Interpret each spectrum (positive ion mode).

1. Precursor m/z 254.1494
70.066[0.068] <C4H8N+ loss of C8H12N2O3>; 84.081[0.054] <C5H10N+ loss of C7H10N2O3>;
93.126[0.046]; 140.035[0.117] <C6H6NO3+ loss of C6H14N2>;
167.118[0.068] <C9H15N2O+ loss of C3H5NO2>; 194.129[0.060] <C10H16N3O+ loss of C2H4O2>;
195.113[1.000] <C10H15N2O2+ loss of C2H5NO>; 254.150[0.292] <C12H20N3O3+ (precursor)>
Assignment: Likely formula C12H19N3O3 ([M+H]+, ion C12H20N3O3+). Class: Carboxylic acids and derivatives. Observed at 0.7 min.
Chance of each structure for C12H19N3O3 [M+H]+: CC(=O)NCCCC1NC(=O)C2CCCN2C1=O (in silico) (0.22) | something else (0.78)

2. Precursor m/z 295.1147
86.096[0.056] <C5H12N+>; 116.071[0.074] <C5H10NO2+ loss of C6H5N5O2>;
134.081[0.282] <C5H12NO3+ loss of C6H3N5O>; 136.062[1.000] <C5H6N5+ loss of C6H9NO4>;
136.076[0.287] <C8H10NO+ loss of C3H5N5O3>; 148.001[0.064];
149.068[0.056]; 162.041[0.495] <C6H4N5O+ loss of C5H11NO3>;
165.127[0.061]; 226.288[0.058]
Assignment: Likely formula C11H14N6O4 ([M+H]+, ion C11H15N6O4+). Observed at 2.0 min.
Chance of each structure for C11H14N6O4 [M+H]+: COC(=O)C(NC(=O)Nc1ncnc2nc[nH]c12)C(C)O (in silico) (0.21) | something else (0.79)

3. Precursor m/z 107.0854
65.039[0.114] <C5H5+ loss of C3H6>; 67.055[0.045] <C5H7+ loss of C3H4>;
79.054[0.448] <C6H7+ loss of C2H4>; 91.054[0.972] <C7H7+ loss of CH4>;
97.008[0.223]; 105.070[0.485];
107.086[1.000] <C8H11+ (precursor)>
Assignment: The ion is C8H11+. Observed at 2.6 min.

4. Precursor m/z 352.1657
120.081[1.000] <C8H10N+ phenylalanine immonium>; 146.060[0.046] <C9H8NO+>;
175.087[0.047] <C10H11N2O+ loss of C10H11NO2>; 188.071[0.489] <C11H10NO2+ from *C(Cc1c[nH]c2ccccc12)C(=O)O>;
205.098[0.298] <C11H13N2O2+ from *NC(Cc1c[nH]c2ccccc12)C(=O)O>
Assignment: Neutral formula C20H21N3O3 ([M+H]+); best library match H-phe-trp-oh, SMILES NC(Cc1ccccc1)C(=O)NC(Cc1c[nH]c2ccccc12)C(=O)O. (Organic acids and derivatives / Carboxylic acids and derivatives). Observed at 3.5 min.

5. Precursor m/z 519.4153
91.913[0.016]; 112.076[0.113] <C6H10NO+>;
112.112[0.031] <C7H14N+>; 337.257[0.016];
394.308[0.020] <C24H42O4+•>; 412.320[0.095];
430.332[0.066] <C27H44NO3+ loss of C4H11NO>; 448.343[0.097] <C27H46NO4+ loss of C4H9N>;
501.405[0.058] <C31H53N2O3+ loss of H2O>; 519.416[1.000] <C31H55N2O4+ (precursor)>
Assignment: Ion formula probably C31H55N2O4+. Class: Steroids and steroid derivatives. Observed at 4.2 min.

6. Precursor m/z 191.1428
81.070[0.102] <C6H9+ loss of C7H10O>; 95.086[0.129] <C7H11+ loss of C6H8O>;
105.070[0.117] <C8H9+ loss of C5H10O>; 107.086[0.179] <C8H11+ loss of C5H8O>;
119.086[0.150] <C9H11+ loss of C4H8O>; 131.085[0.265] <C10H11+ loss of C3H8O>;
145.101[0.183] <C11H13+ loss of C2H6O>; 147.117[0.197] <C11H15+ loss of C2H4O>;
173.133[0.465] <C13H17+ loss of H2O>; 191.143[1.000] <C13H19O+ (precursor)>
Assignment: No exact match. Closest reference: b-Caryophyllene oxide, C=C1CCC2OC2(C)CCC2C1CC2(C)C ([M+H]+ 221.1900), shifted by -30.0470 (-C2H6). So [M+H]+ of C13H18O. Treat the relationship as a lead only. Observed at 4.6 min.

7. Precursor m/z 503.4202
112.076[0.072] <C6H10NO+>; 161.133[0.040] <C12H17+>;
186.806[0.038]; 251.851[0.035];
414.336[0.222] <C27H44NO2+ loss of C4H11NO>; 432.349[0.042] <C27H46NO3+ loss of C4H9N>;
485.407[0.066]; 503.421[1.000] <C31H55N2O3+ (precursor)>
Assignment: Ion formula probably C31H55N2O3+. Class: Steroids and steroid derivatives. Observed at 4.7 min.
Chance of each structure for C31H54N2O3 [M+H]+: CC(CCC(=O)NCCCN1CCCC1)C1CCC2C3C(O)CC4CC(O)CCC4(C)C3CCC12C (0.25) | CC(CCC(=O)NCCN1CCCCC1)C1CCC2C3CCC4CC(O)CCC4(C)C3CC(O)C12C (0.18) | COC(=O)CCC(C)C1CCC2C3CCC4CC(NCCN5CCCC5)CCC4(C)C3CC(O)C12C (0.14) | something else (0.43)

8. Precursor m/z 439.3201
95.086[0.834] <C7H11+>; 107.086[0.580] <C8H11+>;
119.086[0.570] <C9H11+>; 145.101[0.578] <C11H13+>;
159.117[0.610] <C12H15+>; 173.132[0.681] <C13H17+>;
175.148[0.638] <C13H19+>; 187.148[1.000] <C14H19+>;
201.164[0.648] <C15H21+>; 439.320[0.905] <C29H43O3+ (precursor)>
Assignment: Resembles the [M+H-H2O]+ spectrum of 3-Hydroxy-11-ursen-28,13-olide (CC1CCC23CCC4(C)C5(C)CCC6C(C)(C)C(O)CCC6(C)C5C=CC4(OC2=O)C3C1C, m/z 437.3414); the precursor differs by +O -CH2. That gives C29H43O3+. Treat the relationship as a lead only. Observed at 4.9 min.

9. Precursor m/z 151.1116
61.996[0.048]; 62.063[0.051];
69.070[0.053] <C5H9+ loss of C5H6O>; 81.070[0.080] <C6H9+ loss of C4H6O>;
93.070[0.053] <C7H9+ loss of C3H6O>; 95.049[0.068] <C6H7O+ loss of C4H8>;
95.085[0.137] <C7H11+ loss of C3H4O>; 151.112[1.000] <C10H15O+ (precursor)>
Assignment: Likely formula C10H14O ([M+H]+, ion C10H15O+). Observed at 5.6 min.
Chance of each structure for C10H14O [M+H]+: Myrtenal, CC1(C)C2CC=C(C=O)C1C2 (0.29) | something else (0.71)

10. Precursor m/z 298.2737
62.060[1.000] <C2H8NO+>; 101.999[0.046];
105.872[0.042]; 249.734[0.045];
281.247[0.073] <C18H33O2+ loss of NH3>; 298.275[0.143] <C18H36NO2+ (precursor)>
Assignment: Level 3: NAE 16:1 | C18H35NO2 | [M+H]+. Observed at 6.7 min.

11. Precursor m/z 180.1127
97.076[0.118] <C5H9N2+ loss of C4H5NO>; 116.972[0.132];
121.076[0.139] <C7H9N2+ loss of C2H5NO>; 138.091[0.118] <C8H12NO+ loss of CH2N2>;
138.102[0.349] <C7H12N3+ loss of C2H2O>; 139.086[0.106] <C7H11N2O+ loss of C2H3N>;
139.098[0.106]; 156.969[0.225];
162.102[0.167] <C9H12N3+ loss of H2O>; 180.113[1.000] <C9H14N3O+ (precursor)>
Assignment: The ion is C9H14N3O+. Observed at 11.8 min.

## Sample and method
Sample origin: Mus musculus
Instrument: Q Exactive
Preparation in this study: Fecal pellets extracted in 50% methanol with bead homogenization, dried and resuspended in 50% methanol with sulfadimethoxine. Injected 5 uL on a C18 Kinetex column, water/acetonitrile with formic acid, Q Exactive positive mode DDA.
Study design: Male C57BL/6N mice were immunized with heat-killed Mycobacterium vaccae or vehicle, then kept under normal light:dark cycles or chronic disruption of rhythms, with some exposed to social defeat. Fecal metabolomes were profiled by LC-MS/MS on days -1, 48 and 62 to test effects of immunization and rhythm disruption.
Social defeat: SHC
Strain: C57BL/6N
Time: day -1
Setting: chronic disruption of rhythms
Method: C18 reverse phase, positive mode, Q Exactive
Latitude and longitude as deposited: 40.10 N, 107.25 W
Material: feces
Treatment: vehicle (borate-buffered saline)
Project: ONR Primary - Stool
